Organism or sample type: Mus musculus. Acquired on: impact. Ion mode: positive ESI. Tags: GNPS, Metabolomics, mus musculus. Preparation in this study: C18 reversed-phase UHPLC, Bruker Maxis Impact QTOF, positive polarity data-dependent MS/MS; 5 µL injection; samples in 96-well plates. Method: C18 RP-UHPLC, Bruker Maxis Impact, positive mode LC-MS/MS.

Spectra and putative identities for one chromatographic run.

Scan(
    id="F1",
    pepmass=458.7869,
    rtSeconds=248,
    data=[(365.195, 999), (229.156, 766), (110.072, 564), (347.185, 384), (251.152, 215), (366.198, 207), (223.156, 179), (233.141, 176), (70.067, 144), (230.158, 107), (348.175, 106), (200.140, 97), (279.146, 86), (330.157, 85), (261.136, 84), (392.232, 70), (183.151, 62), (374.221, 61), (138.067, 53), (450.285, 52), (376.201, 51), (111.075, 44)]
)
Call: Unassigned.

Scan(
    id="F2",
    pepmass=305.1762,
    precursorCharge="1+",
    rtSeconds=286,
    data=[(151.075, 999, "C9H11O2+ (loss of C9H14O2)"), (189.092, 772, "C12H13O2+ (loss of C6H12O2)"), (191.108, 564, "C12H15O2+ (loss of C6H10O2)"), (203.108, 325, "C13H15O2+ (loss of C5H10O2)"), (177.092, 201, "C11H13O2+ (loss of C7H12O2)"), (135.081, 193, "C9H11O+ (loss of C9H14O3)"), (167.033, 182, "C8H7O4+ (loss of C10H18)"), (175.076, 177, "C11H11O2+ (loss of C7H14O2)"), (176.083, 131), (190.097, 123), (217.123, 101, "C14H17O2+ (loss of C4H8O2)"), (173.097, 99, "C12H13O+ (loss of C6H12O3)"), (162.068, 91), (229.123, 87, "C15H17O2+ (loss of C3H8O2)"), (188.081, 86), (163.112, 79, "C11H15O+ (loss of C7H10O3)"), (163.075, 77, "C10H11O2+ (loss of C8H14O2)"), (145.102, 76, "C11H13+ (loss of C7H12O4)"), (137.059, 75, "C8H9O2+ (loss of C10H16O2)"), (152.079, 75), (215.110, 73), (123.080, 70, "C8H11O+ (loss of C10H14O3)")]
)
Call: Composition C18H25O4+; not identified further.

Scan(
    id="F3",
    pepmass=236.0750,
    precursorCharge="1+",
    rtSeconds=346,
    data=[(236.075, 999, "C12H14NO2S+ (precursor)"), (165.025, 651), (178.033, 400, "C9H8NOS+ (loss of C3H6O)"), (193.021, 400), (208.079, 333, "C11H14NOS+ (loss of CO)"), (206.028, 305, "C10H8NO2S+ (loss of C2H6)"), (221.051, 288), (193.055, 144), (192.049, 138, "C10H10NOS+ (loss of C2H4O)"), (220.042, 130, "C11H10NO2S+ (loss of CH4)"), (167.018, 72, "C8H7O2S+ (loss of C4H7N)"), (166.025, 69), (209.081, 67), (197.014, 61), (121.090, 58), (195.017, 54), (179.038, 53), (194.022, 50)]
)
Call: Ion C12H14NO2S+, likely [M+H]+ of C12H13NO2S; structure open.

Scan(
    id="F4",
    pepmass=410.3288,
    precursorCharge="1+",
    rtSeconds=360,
    data=[(357.281, 999, "C24H37O2+ (loss of 2 H2O + NH3)"), (358.284, 257), (215.180, 113, "C16H23+ (loss of C8H21NO4)"), (247.170, 107), (135.118, 105, "C10H15+"), (149.133, 99, "C11H17+"), (161.133, 94, "C12H17+"), (147.117, 84, "C11H15+"), (275.202, 75), (175.149, 73, "C13H19+"), (221.155, 71, "C14H21O2+ (loss of C10H23NO2)"), (195.138, 70, "C12H19O2+"), (163.149, 68, "C12H19+"), (109.102, 68, "C8H13+"), (121.102, 65, "C9H13+"), (339.270, 63, "C24H35O+ (loss of H9NO3)"), (133.102, 63, "C10H13+"), (261.186, 61), (321.259, 61, "C24H33+ (loss of H11NO4)"), (229.197, 58), (243.211, 57), (249.187, 51)]
)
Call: [M+NH4]+ of Deoxycholic acid (C24H40O4); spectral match. CC12CCC(O)CC1CCC1C2CC(O)C2(C)C(C(C)CCC(=O)O)CCC12 The isomer ChenoDeoxyCholic acid (CC(CCC(=O)O)C1CCC2C3C(O)CC4CC(O)CCC4(C)C3CCC12C) fits about as well. Belongs to Lipids and lipid-like molecules > Steroids and steroid derivatives.

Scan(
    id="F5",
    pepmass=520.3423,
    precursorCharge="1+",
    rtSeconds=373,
    data=[(184.074, 999, "C5H15NO4P+"), (517.353, 201), (518.353, 144), (337.273, 103, "C21H37O3+ (loss of C5H14NO4P)"), (125.000, 95, "C2H6O4P+"), (263.236, 94, "C18H31O+"), (161.133, 74, "C12H17+"), (355.220, 70), (121.099, 64), (373.230, 51), (107.087, 45, "C8H11+"), (105.069, 45, "C8H9+"), (227.165, 45, "C13H23O3+"), (109.102, 45, "C8H13+"), (359.172, 43), (147.115, 41), (187.145, 41), (189.166, 37)]
)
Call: Ion C26H51NO7P+, likely [M+H]+ of C26H50NO7P; structure open.

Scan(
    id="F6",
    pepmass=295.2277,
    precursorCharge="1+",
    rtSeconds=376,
    data=[(151.113, 999, "C10H15O+ (loss of C8H16O2)"), (249.222, 707, "C17H29O+ (loss of CH2O2)"), (293.212, 601), (193.158, 532, "C13H21O+ (loss of C5H10O2)"), (123.115, 494), (179.144, 449, "C12H19O+ (loss of C6H12O2)"), (277.217, 309, "C18H29O2+ (loss of H2O)"), (165.127, 222, "C11H17O+ (loss of C7H14O2)"), (121.101, 195, "C9H13+ (loss of C9H18O3)"), (95.086, 192, "C7H11+"), (241.195, 189, "C18H25+ (loss of 3 H2O)"), (109.066, 187, "C7H9O+ (loss of C11H22O2)"), (109.101, 176, "C8H13+ (loss of C10H18O3)"), (123.082, 170, "C8H11O+ (loss of C10H20O2)"), (207.176, 156, "C14H23O+ (loss of C4H8O2)"), (107.086, 153, "C8H11+ (loss of C10H20O3)"), (231.212, 153, "C17H27+ (loss of CH2O2 + H2O)"), (147.119, 145), (91.054, 125, "C7H7+"), (161.131, 122, "C12H17+ (loss of C6H14O3)"), (259.208, 122, "C18H27O+ (loss of 2 H2O)"), (133.101, 121, "C10H13+ (loss of C8H18O3)")]
)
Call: Composition C18H31O3+; not identified further.

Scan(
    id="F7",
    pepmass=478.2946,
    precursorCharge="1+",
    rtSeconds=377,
    data=[(337.276, 999, "C21H37O3+ (loss of C2H8NO4P)"), (149.097, 604, "C10H13O+"), (338.279, 307), (411.331, 204), (306.281, 198, "C20H36NO+ (loss of C3H9O6P)"), (179.070, 142, "C10H11O3+"), (307.280, 107), (405.163, 105), (165.093, 104, "C10H13O2+"), (175.148, 94, "C13H19+"), (150.102, 82), (95.087, 76, "C7H11+"), (123.117, 73, "C9H15+"), (135.119, 72, "C10H15+"), (203.108, 72, "C13H15O2+"), (121.100, 69), (458.347, 67), (425.181, 67), (423.174, 65), (189.127, 65, "C13H17O+"), (339.278, 60), (407.170, 60)]
)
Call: Level 3: LPE 18:2 | C23H44NO7P | [M+H]+.

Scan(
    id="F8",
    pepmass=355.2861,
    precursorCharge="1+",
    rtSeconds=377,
    data=[(95.087, 999, "C7H11+"), (109.101, 839, "C8H13+"), (81.071, 642, "C6H9+"), (93.071, 546, "C7H9+"), (263.238, 506, "C18H31O+ (loss of C3H8O3)"), (133.101, 485, "C10H13+"), (121.102, 435, "C9H13+"), (161.132, 413, "C12H17+ (loss of C9H22O4)"), (119.085, 411, "C9H11+"), (337.276, 403, "C21H37O3+ (loss of H2O)"), (83.087, 382, "C6H11+"), (355.286, 379, "C21H39O4+ (precursor)"), (147.118, 369, "C11H15+"), (123.118, 347, "C9H15+"), (135.117, 343, "C10H15+"), (245.228, 317, "C18H29+ (loss of C3H10O4)"), (107.085, 314, "C8H11+"), (105.070, 308, "C8H9+"), (175.147, 259, "C13H19+ (loss of C8H20O4)"), (91.055, 242, "C7H7+"), (79.055, 238, "C6H7+"), (149.134, 221, "C11H17+")]
)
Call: Ion C21H39O4+, likely [M+H]+ of C21H38O4; structure open. Class: Fatty Acyls.

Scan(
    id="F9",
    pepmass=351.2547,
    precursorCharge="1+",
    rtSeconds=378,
    data=[(151.112, 999, "C10H15O+"), (95.086, 534, "C7H11+"), (109.102, 380, "C8H13+"), (179.144, 366, "C12H19O+ (loss of C9H16O3)"), (133.101, 359, "C10H13+"), (93.071, 333, "C7H9+"), (277.219, 321, "C18H29O2+ (loss of C3H6O2)"), (81.071, 318, "C6H9+"), (161.132, 312, "C12H17+ (loss of C9H18O4)"), (121.101, 307, "C9H13+"), (107.086, 287, "C8H11+"), (119.085, 279, "C9H11+"), (163.112, 254, "C11H15O+ (loss of C10H20O3)"), (147.116, 246, "C11H15+"), (135.116, 206, "C10H15+"), (263.235, 204), (105.070, 202, "C8H9+"), (91.056, 197, "C7H7+"), (152.116, 183), (131.087, 166, "C10H11+"), (351.250, 165, "C21H35O4+ (precursor)"), (261.223, 164)]
)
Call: Level 3: related to FA 18:3;O, with +C3H4O (+56.0262 Da). That gives C21H34O4 ([M+H]+). The link is tentative.

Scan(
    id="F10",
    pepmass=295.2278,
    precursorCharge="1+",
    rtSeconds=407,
    data=[(151.112, 999, "C10H15O+ (loss of C8H16O2)"), (95.086, 415, "C7H11+"), (93.070, 287, "C7H9+"), (163.115, 278), (81.071, 276, "C6H9+"), (79.054, 219, "C6H7+"), (109.101, 213, "C8H13+ (loss of C10H18O3)"), (91.055, 209, "C7H7+"), (107.085, 186, "C8H11+ (loss of C10H20O3)"), (277.219, 184, "C18H29O2+ (loss of H2O)"), (119.087, 179, "C9H11+ (loss of C9H20O3)"), (179.144, 176, "C12H19O+ (loss of C6H12O2)"), (105.073, 166), (135.115, 161), (153.126, 151, "C10H17O+ (loss of C8H14O2)"), (131.084, 146), (161.131, 142, "C12H17+ (loss of C6H14O3)"), (137.098, 140), (133.101, 133, "C10H13+ (loss of C8H18O3)"), (83.050, 124, "C5H7O+"), (293.294, 117), (97.064, 112, "C6H9O+ (loss of C12H22O2)")]
)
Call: Composition C18H31O3+; not identified further.

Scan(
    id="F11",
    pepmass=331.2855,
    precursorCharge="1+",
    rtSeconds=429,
    data=[(95.086, 999, "C7H11+"), (109.101, 925, "C8H13+"), (133.103, 579, "C10H13+ (loss of C9H26O4)"), (81.071, 502, "C6H9+"), (123.117, 493, "C9H15+"), (155.144, 490, "C10H19O+ (loss of C9H20O3)"), (107.086, 451, "C8H11+"), (141.126, 437), (245.228, 425, "C18H29+ (loss of CH10O4)"), (147.117, 417, "C11H15+ (loss of C8H24O4)"), (119.085, 389, "C9H11+"), (161.132, 296, "C12H17+ (loss of C7H22O4)"), (105.069, 283, "C8H9+"), (121.101, 250, "C9H13+"), (97.102, 249, "C7H13+"), (91.054, 244, "C7H7+"), (149.132, 238), (137.133, 237, "C10H17+ (loss of C9H22O4)"), (83.086, 234, "C6H11+"), (135.116, 216, "C10H15+ (loss of C9H24O4)"), (175.147, 213, "C13H19+ (loss of C6H20O4)"), (93.071, 209, "C7H9+")]
)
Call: Level 3: related to the [M+H]+ ion of Neodihydroprotolichesterinic acid, CC1C(=O)OC(CCCCCCCCCC(C)(C)C)C1C(=O)O, with +H4 (+4.0313 Da). Formula C19H38O4, [M+H]+. The link is tentative.

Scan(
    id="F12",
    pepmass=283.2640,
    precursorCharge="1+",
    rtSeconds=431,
    data=[(135.117, 999, "C10H15+ (loss of C8H20O2)"), (107.086, 868, "C8H11+ (loss of C10H24O2)"), (121.102, 851, "C9H13+ (loss of C9H22O2)"), (95.086, 824, "C7H11+ (loss of C11H24O2)"), (93.070, 816, "C7H9+ (loss of C11H26O2)"), (83.086, 699, "C6H11+"), (149.134, 696, "C11H17+ (loss of C7H18O2)"), (97.064, 664, "C6H9O+ (loss of C12H26O)"), (97.101, 488, "C7H13+ (loss of C11H22O2)"), (81.070, 446, "C6H9+"), (109.101, 438, "C8H13+ (loss of C10H22O2)"), (125.096, 391, "C8H13O+ (loss of C10H22O)"), (111.080, 380, "C7H11O+ (loss of C11H24O)"), (69.071, 362, "C5H9+"), (139.111, 351, "C9H15O+ (loss of C9H20O)"), (79.056, 341, "C6H7+"), (163.149, 337), (153.128, 336, "C10H17O+ (loss of C8H18O)"), (177.162, 280), (247.242, 194, "C18H31+ (loss of 2 H2O)"), (85.102, 190, "C6H13+ (loss of C12H22O2)"), (91.055, 176, "C7H7+ (loss of C11H28O2)")]
)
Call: Composition C18H35O2+; not identified further. Class: Fatty Acyls.
